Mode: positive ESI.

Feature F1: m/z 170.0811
- 170.0814	14 C8H12NO3+ precursor
- 152.0704	7 C8H10NO2+
- 129.0746	3
- 128.0709	100 C6H10NO2+
- 124.1286	3
- 124.0760	6
- 111.0444	65 C6H7O2+
- 110.0605	41 C6H8NO+
- 100.0761	10 C5H10NO+
- 98.0607	3 C5H8NO+
- 86.0970	5
- 86.0606	8
- 84.0812	3
- 84.0449	6
- 83.0497	22 C5H7O+
- 82.0656	14 C5H8N+
- 81.0705	3
- 73.0877	3
- 72.0452	3
- 67.0550	3 C5H7+
- 60.0452	5
- 56.9659	3
- 55.0550	7
-> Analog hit: 2-Acetamidophenol | CC(=O)Nc1ccccc1O | [M+H]+ | delta +18.0106 | +H2O. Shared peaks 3, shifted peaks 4. Ion formula C8H12NO3+. Most simply water added: a hydrated form, or a less dehydrated ion of the same compound, position undetermined. The link is tentative. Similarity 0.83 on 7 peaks. Retention time: 2.7 min.

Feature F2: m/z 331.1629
- 331.1629	100 C16H24N2NaO4+ precursor
- 313.2148	5
- 313.1797	6
- 295.2082	3
- 295.0924	3
- 285.1838	7
- 269.1906	7
- 267.1750	6
- 257.1281	3 C15H17N2O2+
- 172.1361	3
- 157.1023	4 C12H13+
- 150.0128	3
- 147.1165	6 C11H15+
- 145.1008	5 C11H13+
- 109.1018	3 C8H13+
- 107.0862	4 C8H11+
- 86.0971	11 C5H12N+
- 84.0811	6 C5H10N+
- 81.0703	4 C6H9+
- 72.0816	4 C4H10N+
- 70.0749	3
- 70.0659	5 C4H8N+
- 61.9242	2
- 60.9668	3
-> Ion C16H24N2NaO4+, likely [M+Na]+ of C16H24N2O4; structure open. Another ion of the same compound would help confirm this. Retention time: 2.9 min.

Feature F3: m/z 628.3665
- 497.2752	23
- 384.1878	65 C16H26N5O6+
- 355.2355	10 C17H31N4O4+
- 313.1861	10 C13H29O8+
- 297.1566	30 C13H21N4O4+
- 273.1560	25 C11H21N4O4+
- 256.1291	45 C11H18N3O4+
- 242.1488	7
- 238.1186	39 C11H16N3O3+
- 214.1559	11 C10H20N3O2+
- 200.1033	47 C8H14N3O3+
- 197.1286	17 C10H17N2O2+
- 196.1445	11 C10H18N3O+
- 186.1236	7 C8H16N3O2+
- 185.0920	82 C8H13N2O3+
- 183.0766	17 C8H11N2O3+
- 169.0970	20 C8H13N2O2+
- 157.0971	77 C7H13N2O2+
- 150.0581	7
- 141.1023	11 C7H13N2O+
- 132.1022	33 C6H14NO2+
- 130.0508	7 C5H8NO3+
- 101.0713	45 C4H9N2O+
- 89.0716	13 C3H9N2O+
- 86.0970	61 C5H12N+
- 84.0451	15 C4H6NO+
- 70.0658	100 C4H8N+
- 60.0451	9 C2H6NO+
-> Ion C28H50N7O9+, likely [M+H]+ of C28H49N7O9; structure open. Retention time: 2.9 min.

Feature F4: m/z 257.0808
- 257.0810	59 C15H13O4+ precursor
- 239.1798	8
- 230.0894	7
- 229.0859	100 C14H13O3+
- 211.1477	9
- 211.1131	6
- 211.0751	7 C14H11O2+
- 163.0389	85 C9H7O3+
- 155.0855	6 C12H11+
- 140.0683	73
- 135.0442	5 C8H7O2+
- 81.0704	8
- 72.0811	4
- 56.9762	4
-> Composition C15H13O4+; not identified further. Retention time: 3.2 min.

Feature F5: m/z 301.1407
- 301.1414	90 C16H22NaO4+ precursor
- 284.1350	8
- 283.2015	6
- 283.1689	15
- 283.1304	100 C16H20NaO3+
- 282.2290	20
- 255.2110	28
- 255.1748	14
- 237.1649	17
- 199.1481	9 C15H19+
- 193.1217	7
- 185.1324	7 C14H17+
- 173.1328	10 C13H17+
- 159.1172	8 C12H15+
- 147.1169	23 C11H15+
- 145.1010	9 C11H13+
- 135.1170	7 C10H15+
- 133.1013	14 C10H13+
- 131.0858	14 C10H11+
- 123.1171	9 C9H15+
- 121.1013	14 C9H13+
- 119.0857	11 C9H11+
- 109.1015	18 C8H13+
- 107.0861	11 C8H11+
- 105.0704	7 C8H9+
- 95.0860	14 C7H11+
- 93.0705	10 C7H9+
- 81.0705	10 C6H9+
-> Ion C16H22NaO4+, likely [M+Na]+ of C16H22O4; structure open. Retention time: 4.1 min.

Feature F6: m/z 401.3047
- 401.3073	100 C26H41O3+ precursor
- 384.2996	10
- 383.2956	58 C26H39O2+
- 365.2854	16 C26H37O+
- 251.1804	9
- 239.1800	13 C18H23+
- 213.1644	10 C16H21+
- 201.1631	9
- 199.1483	9 C15H19+
- 197.1324	16 C15H17+
- 185.1328	10 C14H17+
- 171.1173	11 C13H15+
- 159.1166	23 C12H15+
- 157.1011	14 C12H13+
- 147.1171	15 C11H15+
- 145.1010	18 C11H13+
- 135.1168	16 C10H15+
- 133.1012	15 C10H13+
- 129.0914	27
- 121.1013	17 C9H13+
- 119.0860	16 C9H11+
- 113.0963	10
- 111.0808	17
- 109.1016	13 C8H13+
- 107.0861	20 C8H11+
- 105.0702	12 C8H9+
- 95.0862	26 C7H11+
- 81.0706	16 C6H9+
-> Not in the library, but it fragments like Alfaxalone (CC(=O)C1CCC2C3CCC4CC(O)CCC4(C)C3C(=O)CC12C) offset by +68.0626 = +C5H8. (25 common, 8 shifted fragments) Likely C26H40O3, observed as [M+H]+. The link is tentative. Retention time: 4.3 min.

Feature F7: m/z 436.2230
- 436.2228	10 C25H30N3O4+ precursor
- 315.1672	5
- 311.1395	10 C18H19N2O3+
- 293.1872	7 C16H25N2O3+
- 251.1181	7 C16H15N2O+
- 159.1169	5 C12H15+
- 154.9359	4
- 150.0902	4
- 144.0444	100 C9H6NO+
- 133.1016	5 C10H13+
- 126.0549	4 C6H8NO2+
- 105.0705	5 C8H9+
- 99.0811	4 C6H11O+
- 95.0859	9 C7H11+
- 84.0817	4 C5H10N+
- 81.0706	9 C6H9+
- 71.9394	4
- 69.9074	4
- 69.0705	3
-> Composition C25H30N3O4+; not identified further. Retention time: 4.4 min.

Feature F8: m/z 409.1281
- 409.1281	4 C23H21O7+ precursor
- 391.1179	4 C23H19O6+
- 363.1235	10 C22H19O5+
- 285.0756	7 C16H13O5+
- 273.0752	25
- 270.0834	3
- 269.0811	27 C16H13O4+
- 258.0839	3
- 257.0811	26 C15H13O4+
- 256.0732	17 C15H12O4+•
- 229.0862	4
- 213.0895	2
- 209.0439	3
- 198.0491	3
- 197.0445	28 C9H9O5+
- 181.0491	3
- 179.0340	26 C9H7O4+
- 167.0340	7 C8H7O4+
- 163.0388	5 C9H7O3+
- 159.1170	3
- 139.0504	2
- 119.0860	3
- 109.1017	3
- 108.0533	3
- 107.0496	100 C7H7O+
- 95.0860	3
- 81.0705	4 C6H9+
- 79.0549	3
-> Ion C23H21O7+, likely [M+H]+ of C23H20O7; structure open. Retention time: 4.8 min.

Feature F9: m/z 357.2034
- 357.2042	100 C20H30NaO4+ precursor
- 339.2684	5
- 339.1927	6 C20H28NaO3+
- 338.2556	5
- 274.1884	4
- 214.1687	4
- 203.1807	3 C15H23+
- 201.1653	4
- 175.1492	4 C13H19+
- 162.1368	4
- 161.1329	8 C12H17+
- 159.1174	7 C12H15+
- 149.1329	6 C11H17+
- 147.1171	9 C11H15+
- 145.1008	6 C11H13+
- 135.1172	8 C10H15+
- 133.1016	8 C10H13+
- 121.1015	9 C9H13+
- 119.0858	7 C9H11+
- 109.1015	7 C8H13+
- 107.0860	8 C8H11+
- 105.0701	4 C8H9+
- 95.0861	10 C7H11+
- 93.0703	5 C7H9+
- 83.0860	4 C6H11+
- 81.0705	8 C6H9+
- 69.0704	3 C5H9+
- 67.0548	4 C5H7+
-> Ion C20H30NaO4+, likely [M+Na]+ of C20H30O4; structure open. Retention time: 4.9 min.

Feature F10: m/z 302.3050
- 302.3055	100 C18H40NO2+ precursor
- 299.3179	8
- 284.2946	8 C18H38NO+
- 256.2627	8
- 206.1621	6
- 184.8895	8
- 106.0863	10 C4H12NO2+
- 88.0764	14 C4H10NO+
- 57.0709	5 C4H9+
-> Composition C18H40NO2+; not identified further. Retention time: 11.9 min.
Structure candidates, most likely first: stearic acid, CCCCCCCCCCCCCCCCCC(=O)O as [M+NH4]+ (30%) | 2,2'-(Tetradecylimino)diethanol, CCCCCCCCCCCCCCN(CCO)CCO as [M+H]+ (24%) | none of these (46%)

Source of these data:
Organism: Rattus norvegicus
Mass spectrometer: Q Exactive
Material: feces
Time: time point 2
Extract: methanol-water methanol-water (1:1)
Method: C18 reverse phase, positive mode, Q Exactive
Latitude and longitude as deposited: 42.06 N, 87.67 W
Strain: Sprague Dawley
Treatment: control diet
Title: ONR Primary - Stool and Plasma
